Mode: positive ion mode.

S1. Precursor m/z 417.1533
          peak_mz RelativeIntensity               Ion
          67.0542                12           C5H7+
          95.0489                40          C6H7O+
         123.0801                16         C8H11O+
         139.0386                58         C7H7O3+
         153.0542                12         C8H9O3+
         179.0334                28         C9H7O4+
         193.0490                17        C10H9O4+
         207.1010                68       C12H15O3+
         231.1009                25 C14H15O3+ loss of C8H10O5
         249.1114               100 C14H17O4+ loss of C8H8O4
Ion formula C22H25O8+; adduct and structure open. (p = 1.00). Observed at 4.1 min.

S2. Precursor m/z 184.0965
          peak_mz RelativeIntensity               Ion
          72.0807                22
         100.0754                16
         109.0645                15 C7H9O+ loss of C2H5NO2
         121.0645                12 C8H9O+ loss of CH5NO2
         125.0594                33 C7H9O2+ loss of C2H5NO
         137.0594                31 C8H9O2+ loss of CH5NO
         139.0750                54 C8H11O2+ loss of CH3NO
         165.0542                32
         167.0699                26 C9H11O3+ loss of NH3
         184.0962               100 C9H14NO3+ (precursor)
Ion formula C9H14NO3+; adduct and structure open. (p = 1.00). Observed at 4.1 min.

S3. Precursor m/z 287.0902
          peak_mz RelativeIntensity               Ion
          86.0598                11
         113.0593                 9 C6H9O2+ loss of C10H6O3
         137.0229                12 C7H5O3+ loss of C9H10O2
         191.0334                14 C10H7O4+ loss of C6H8O
         219.0281                79 C11H7O5+ loss of C5H8
         232.0359                 8
         241.0851                13 C15H13O3+ loss of CH2O2
         245.0437                35 C13H9O5+ loss of C3H6
         269.0800                31 C16H13O4+ loss of H2O
         287.0903               100 C16H15O5+ (precursor)
Ion formula C16H15O5+; adduct and structure open. (p = 1.00). Observed at 4.2 min.

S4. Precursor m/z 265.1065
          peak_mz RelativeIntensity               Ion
          67.0542                24 C5H7+ loss of C9H10O5
          95.0489               100 C6H7O+ loss of C8H10O4
         137.0594                15 C8H9O2+ loss of C6H8O3
         151.0385                14 C8H7O3+ loss of C6H10O2
         179.0333                53 C9H7O4+ loss of C5H10O
         197.0439                39 C9H9O5+ loss of C5H8
         203.1061                23 C13H15O2+ loss of CH2O3
         205.0854                13 C12H13O3+ loss of C2H4O2
         219.1009                23 C13H15O3+ loss of CH2O2
         247.0958                68 C14H15O4+ loss of H2O
Ion formula C14H17O5+; adduct and structure open. (p = 1.00). Observed at 4.3 min.

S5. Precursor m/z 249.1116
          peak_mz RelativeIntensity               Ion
          67.0542                31 C5H7+ loss of C9H10O4
          95.0489               100 C6H7O+ loss of C8H10O3
         181.0490                25 C9H9O4+ loss of C5H8
         181.0849                 7 C10H13O3+ loss of C4H4O
         207.0647                 7 C11H11O4+ loss of C3H6
         249.1114                14 C14H17O4+ (precursor)
Ion formula C14H17O4+; adduct and structure open. (p = 1.00). Observed at 4.3 min.

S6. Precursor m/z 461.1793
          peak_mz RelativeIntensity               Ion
          67.0542                19           C5H7+
          95.0489               100          C6H7O+
         137.0594                 7         C8H9O2+
         205.1218                 9       C13H17O2+
         233.1166                29       C14H17O3+
         251.1271                19       C14H19O4+
         349.1272                 6 C18H21O7+ loss of C6H8O2
         425.1582                10 C24H25O7+ loss of 2 H2O
         443.1687                27 C24H27O8+ loss of H2O
         461.1805                 9 C24H29O9+ (precursor)
Ion formula C24H29O9+; adduct and structure open. (p = 1.00). Observed at 4.3 min.

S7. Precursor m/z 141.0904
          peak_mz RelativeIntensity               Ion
          67.0542                12 C5H7+ loss of C3H6O2
          81.0333                 5 C5H5O+ loss of C3H8O
          81.0697                14 C6H9+ loss of C2H4O2
          95.0853               100 C7H11+ loss of CH2O2
          96.0886                 5
         123.0801                15 C8H11O+ loss of H2O
         141.0907                 7 C8H13O2+ (precursor)
Ion formula C8H13O2+; adduct and structure open. (p = 1.00). Observed at 4.4 min.

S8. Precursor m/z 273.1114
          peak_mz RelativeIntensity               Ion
          81.0697                92 C6H9+ loss of C10H8O4
         105.0696                17 C8H9+ loss of C8H8O4
         177.0541                75 C10H9O3+ loss of C6H8O
         189.0541                44 C11H9O3+ loss of C5H8O
         193.0490               100 C10H9O4+ loss of C6H8
         205.0490                69 C11H9O4+ loss of C5H8
         227.1058                16 C15H15O2+ loss of CH2O2
         245.1165                29 C15H17O3+ loss of CO
         255.1007                14 C16H15O3+ loss of H2O
         273.1112                58 C16H17O4+ (precursor)
Ion formula C16H17O4+; adduct and structure open. (p = 1.00). Observed at 4.4 min.

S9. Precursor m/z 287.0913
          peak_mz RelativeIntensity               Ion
          81.0697                12           C6H9+
          86.0598                19
         137.0594                17 C8H9O2+ loss of C8H6O3
         213.0903                24 C14H13O2+ loss of C2H2O3
         215.0696                19 C13H11O3+ loss of C3H4O2
         241.0852                37 C15H13O3+ loss of CH2O2
         243.0645                15 C14H11O4+ loss of C2H4O
         259.0958                12 C15H15O4+ loss of CO
         269.0801                16 C16H13O4+ loss of H2O
         287.0905               100 C16H15O5+ (precursor)
Ion formula C16H15O5+; adduct and structure open. (p = 1.00). Observed at 4.4 min.
Possible structures for C16H16O6 [M+H-H2O]+ (probability): Coryoctalactone E, CC(O)CC=CC1=CC(=O)c2c(O)cc(O)cc2CC(=O)O1, p=0.10 | other, p=0.90

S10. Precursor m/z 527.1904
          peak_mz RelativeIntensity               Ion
          67.0542                27           C5H7+
          95.0489               100          C6H7O+
         231.1008                13       C14H15O3+
         233.0802                10       C13H13O4+
         251.0904                15       C13H15O5+
         261.0746                10       C14H13O5+
         273.1091                44
         279.0932                61
         509.1770                62
         527.1879                85 C28H31O10+ (precursor)
Ion formula C28H31O10+; adduct and structure open. (p = 0.97). Observed at 4.4 min.

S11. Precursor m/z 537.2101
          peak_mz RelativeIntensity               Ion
          67.0542                29           C5H7+
          95.0489               100          C6H7O+
         137.0594                13         C8H9O2+
         193.0855                53       C11H13O3+
         271.0942                 8
         273.1102                 8
         283.0953                 5       C17H15O4+
         311.0904                10       C18H15O5+
         327.0839                 7
         369.1685                 6 C22H25O5+ loss of C8H8O4
Ion formula C30H33O9+; adduct and structure open. (p = 0.98). Observed at 4.5 min.

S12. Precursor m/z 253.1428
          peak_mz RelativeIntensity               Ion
          69.0698                89 C5H9+ loss of C9H12O4
          97.0645                67 C6H9O+ loss of C8H12O3
         125.0957                96 C8H13O+ loss of C6H8O3
         137.0594                42 C8H9O2+ loss of C6H12O2
         139.0750                33 C8H11O2+ loss of C6H10O2
         165.0541                51 C9H9O3+ loss of C5H12O
         183.0647                37 C9H11O4+ loss of C5H10
         201.0752                48
         235.1322                52 C14H19O3+ loss of H2O
         253.1427               100 C14H21O4+ (precursor)
Ion C14H21O4+, likely [M+H]+ of C14H20O4; structure open. (p = 0.96). Observed at 4.5 min.
Possible structures for C14H20O4 [M+H]+ (probability): 4-hydroxy-3,5-dimethyl-5-[(E)-3-oxooct-6-enyl]furan-2-one, CC=CCCC(=O)CCC1(C)OC(=O)C(C)=C1O, p=0.10 | other, p=0.90

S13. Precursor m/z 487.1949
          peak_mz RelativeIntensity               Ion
          67.0542                19           C5H7+
          95.0489               100          C6H7O+
         193.0854                10       C11H13O3+
         205.1218                11       C13H17O2+
         233.1166                31       C14H17O3+
         239.0906                13       C12H15O5+
         251.1270                29       C14H19O4+
         375.1425                17 C20H23O7+ loss of C6H8O2
         469.1841                25 C26H29O8+ loss of H2O
         487.1946                35 C26H31O9+ (precursor)
Ion formula C26H31O9+; adduct and structure open. (p = 1.00). Observed at 4.6 min.

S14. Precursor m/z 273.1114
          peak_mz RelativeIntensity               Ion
          81.0697                91 C6H9+ loss of C10H8O4
         105.0696                19 C8H9+ loss of C8H8O4
         177.0541                71 C10H9O3+ loss of C6H8O
         189.0541                44 C11H9O3+ loss of C5H8O
         193.0490               100 C10H9O4+ loss of C6H8
         205.0490                70 C11H9O4+ loss of C5H8
         227.1058                17 C15H15O2+ loss of CH2O2
         245.1165                45 C15H17O3+ loss of CO
         255.1005                14 C16H15O3+ loss of H2O
         273.1113                83 C16H17O4+ (precursor)
Ion formula C16H17O4+; adduct and structure open. (p = 1.00). Observed at 4.6 min.

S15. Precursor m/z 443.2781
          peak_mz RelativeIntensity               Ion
          67.0542                28           C5H7+
          95.0489               100          C6H7O+
         123.0801                 8         C8H11O+
         285.1227                21
         369.1428                 7
         407.2567                55 C27H35O3+ loss of 2 H2O
         408.2600                10
         425.1685                 9
         425.2667                11 C27H37O4+ loss of H2O
         443.2761                20 C27H39O5+ (precursor)
Ion formula C27H39O5+; adduct and structure open. Class: Steroids and steroid derivatives. (p = 0.99). Observed at 4.6 min.

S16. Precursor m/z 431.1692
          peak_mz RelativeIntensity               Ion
          67.0542                29           C5H7+
          95.0489               100          C6H7O+
          96.0522                 6
         125.0230                15         C6H5O3+
         193.0855                16       C11H13O3+
         214.1069                 7
         231.1010                 6       C14H15O3+
         271.2050                 8
         413.1583                10 C23H25O7+ loss of H2O
         431.1692                 6 C23H27O8+ (precursor)
Ion formula C23H27O8+; adduct and structure open. (p = 0.94). Observed at 4.6 min.

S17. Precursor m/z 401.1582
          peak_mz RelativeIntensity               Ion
          67.0542                20           C5H7+
          95.0489                81          C6H7O+
         149.0593                11         C9H9O2+
         153.0542                12         C8H9O3+
         213.0541                10 C13H9O3+ loss of C9H16O4
         233.1164                13 C14H17O3+ loss of C8H8O4
         249.1113                15 C14H17O4+ loss of C8H8O3
         287.0905                13 C16H15O5+ loss of C6H10O2
         305.1009                10 C16H17O6+ loss of C6H8O
         401.1577               100 C22H25O7+ (precursor)
Ion formula C22H25O7+; adduct and structure open. (p = 0.96). Observed at 4.6 min.

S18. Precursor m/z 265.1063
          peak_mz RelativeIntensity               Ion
          67.0542                26 C5H7+ loss of C9H10O5
          72.0806                17
          95.0489               100 C6H7O+ loss of C8H10O4
         151.0749                11 C9H11O2+ loss of C5H6O3
         153.0542                18 C8H9O3+ loss of C6H8O2
         179.0696                10 C10H11O3+ loss of C4H6O2
         197.0439                15 C9H9O5+ loss of C5H8
         219.1008                13 C13H15O3+ loss of CH2O2
         247.0957                22 C14H15O4+ loss of H2O
         265.1072                15 C14H17O5+ (precursor)
Ion formula C14H17O5+; adduct and structure open. (p = 1.00). Observed at 4.6 min.

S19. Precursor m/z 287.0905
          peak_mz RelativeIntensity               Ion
          95.0489                10 C6H7O+ loss of C10H8O4
         109.0645                10 C7H9O+ loss of C9H6O4
         113.0594                16 C6H9O2+ loss of C10H6O3
         137.0594                21 C8H9O2+ loss of C8H6O3
         213.0904                27 C14H13O2+ loss of C2H2O3
         215.0696                21 C13H11O3+ loss of C3H4O2
         241.0851                40 C15H13O3+ loss of CH2O2
         243.0644                17 C14H11O4+ loss of C2H4O
         269.0802                16 C16H13O4+ loss of H2O
         287.0905               100 C16H15O5+ (precursor)
Ion formula C16H15O5+; adduct and structure open. (p = 1.00). Observed at 4.7 min.

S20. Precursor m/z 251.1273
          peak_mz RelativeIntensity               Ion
          67.0542                24 C5H7+ loss of C9H12O4
          69.0698                16 C5H9+ loss of C9H10O4
          95.0488               100 C6H7O+ loss of C8H12O3
          96.0522                18
         137.0593                23 C8H9O2+ loss of C6H10O2
         165.0541                25 C9H9O3+ loss of C5H10O
         183.0106                16
         201.0751                24
         233.0798                28
         251.1263                17 C14H19O4+ (precursor)
Ion C14H19O4+, likely [M+H]+ of C14H18O4; structure open. (p = 0.91). Observed at 4.7 min.

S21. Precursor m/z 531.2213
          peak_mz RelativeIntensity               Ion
          67.0542                17           C5H7+
          95.0489                85          C6H7O+
         191.0698                14       C11H11O3+
         219.1009                19       C13H15O3+
         233.1165                16       C14H17O3+
         237.1114                41       C13H17O4+
         247.0957                21       C14H15O4+
         265.1062                12       C14H17O5+
         283.1167               100       C14H19O6+
         513.2104                13 C28H33O9+ loss of H2O
Ion formula C28H35O10+; adduct and structure open. (p = 1.00). Observed at 4.7 min.

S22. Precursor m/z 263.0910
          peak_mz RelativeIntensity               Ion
          95.0489                56 C6H7O+ loss of C8H8O4
          97.0281                48 C5H5O2+ loss of C9H10O3
         125.0230                34 C6H5O3+ loss of C8H10O2
         139.0386                28 C7H7O3+ loss of C7H8O2
         145.0838                16
         165.0541                30 C9H9O3+ loss of C5H6O2
         189.0905                19 C12H13O2+ loss of C2H2O3
         217.0853                30 C13H13O3+ loss of CH2O2
         245.0800                18 C14H13O4+ loss of H2O
         263.0907               100 C14H15O5+ (precursor)
Ion formula C14H15O5+; adduct and structure open. (p = 0.99). Observed at 4.7 min.

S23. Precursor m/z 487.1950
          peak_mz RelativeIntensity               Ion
          67.0542                21           C5H7+
          95.0489               100          C6H7O+
         193.0854                34       C11H13O3+
         221.0801                19       C12H13O4+
         233.1165                11       C14H17O3+
         239.0906                53       C12H15O5+
         249.1114                11       C14H17O4+
         251.1270                 6       C14H19O4+
         469.1838                17 C26H29O8+ loss of H2O
         487.1941                20 C26H31O9+ (precursor)
Ion formula C26H31O9+; adduct and structure open. (p = 1.00). Observed at 4.7 min.

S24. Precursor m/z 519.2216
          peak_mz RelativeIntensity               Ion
          67.0542                25           C5H7+
          95.0489               100          C6H7O+
         109.0646                12          C7H9O+
         137.0958                10         C9H13O+
         165.0906                 8       C10H13O2+
         191.0698                10       C11H11O3+
         193.0856                 9       C11H13O3+
         233.1166                10       C14H17O3+
         249.1114                12       C14H17O4+
         271.1175                12       C13H19O6+
Ion formula C27H35O10+; adduct and structure open. (p = 1.00). Observed at 4.8 min.

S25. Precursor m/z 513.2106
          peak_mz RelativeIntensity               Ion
          67.0542                24           C5H7+
          95.0489               100          C6H7O+
         131.0488                10          C9H7O+
         229.0853                33       C14H13O3+
         247.0958                14       C14H15O4+
         249.1113                20       C14H17O4+
         261.1013                 9
         275.1171                24
         477.1904                 9 C28H29O7+ loss of 2 H2O
         495.2018                17 C28H31O8+ loss of H2O
Ion formula C28H33O9+; adduct and structure open. (p = 1.00). Observed at 4.8 min.
Possible structures for C28H32O9 [M+H]+ (probability): Bisvertinolone, CC=CC=CC(=O)C1=C(O)C2(C)C3C(C(=O)C=CC=CC)=C(O)C(C)=C(O)C3(C)OC2(O)C(C)(O)C1=O, p=0.30 | other, p=0.70

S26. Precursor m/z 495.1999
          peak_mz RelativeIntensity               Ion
          67.0542                26           C5H7+
          95.0489               100          C6H7O+
         131.0489                 7          C9H7O+
         145.0756                 4
         261.1014                 7
         275.1172                21
         427.1377                10 C23H23O8+ loss of C5H8
         477.1912                 5 C28H29O7+ loss of H2O
         495.2020                22 C28H31O8+ (precursor)
Ion formula C28H31O8+; adduct and structure open. (p = 0.98). Observed at 4.8 min.
Possible structures (probability): Bisvertinolone, CC=CC=CC(=O)C1=C(O)C2(C)C3C(C(=O)C=CC=CC)=C(O)C(C)=C(O)C3(C)OC2(O)C(C)(O)C1=O as [M+H-H2O]+, p=0.09 | CC=CC=CC(=O)C12C(=O)C(C)=C(O)C(C)(O)C1C1C(=C(O)C=CC=CC)C(=O)C2(C)C(=O)C12CO2 as [M+H]+ (in silico), p=0.07 | other, p=0.84

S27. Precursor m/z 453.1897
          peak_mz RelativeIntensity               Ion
          67.0542                27           C5H7+
          95.0489               100          C6H7O+
         100.1118                10
         212.1277                 4
         309.1477                 7 C20H21O3+ loss of C6H8O4
         325.1422                 7 C20H21O4+ loss of C6H8O3
Ion formula C26H29O7+; adduct and structure open. (p = 1.00). Observed at 4.8 min.

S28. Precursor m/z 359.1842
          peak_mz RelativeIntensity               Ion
          67.0542                24           C5H7+
          83.0125                 8         C4H3O2+
          95.0489               100          C6H7O+
         163.0749                55 C10H11O2+ loss of C11H16O3
         175.0749                18 C11H11O2+ loss of C10H16O3
         203.1061                 7 C13H15O2+ loss of C8H12O3
         213.1266                 7 C15H17O+ loss of C6H10O4
         231.1010                56 C14H15O3+ loss of C7H12O2
         291.1219                 7 C16H19O5+ loss of C5H8
         341.1736                 6 C21H25O4+ loss of H2O
Ion formula C21H27O5+; adduct and structure open. (p = 1.00). Observed at 4.9 min.

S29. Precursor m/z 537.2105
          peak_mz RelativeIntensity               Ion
          67.0542                32           C5H7+
          95.0489               100          C6H7O+
         137.0594                 5         C8H9O2+
         193.0855                 6       C11H13O3+
         273.1114                 9       C16H17O4+
         283.0957                 6       C17H15O4+
         311.0904                16       C18H15O5+
         425.1582                 5 C24H25O7+ loss of C6H8O2
         537.2104                 6 C30H33O9+ (precursor)
Ion formula C30H33O9+; adduct and structure open. (p = 0.98). Observed at 4.9 min.

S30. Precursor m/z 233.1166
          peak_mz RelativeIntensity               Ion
         121.0281                16 C7H5O2+ loss of C7H12O
         163.0385                17 C9H7O3+ loss of C5H10
         163.1112                15 C11H15O+ loss of C3H2O2
         165.0543                17 C9H9O3+ loss of C5H8
         173.0956                15 C12H13O+ loss of C2H4O2
         181.0490                15
         191.1061                50 C12H15O2+ loss of C2H2O
         205.1218                11 C13H17O2+ loss of CO
         215.1060                21 C14H15O2+ loss of H2O
         233.1165               100 C14H17O3+ (precursor)
Ion formula C14H17O3+; adduct and structure open. (p = 1.00). Observed at 4.9 min.

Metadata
Organism listed for the study: Alternaria
MS platform: Q Exactive
Extract: ethyl acetate
Method: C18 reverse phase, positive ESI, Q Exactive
Time: 3 weeks
Material: fungal culture extract
Study: Chemical and Genetic Fungal Diversity
Accession: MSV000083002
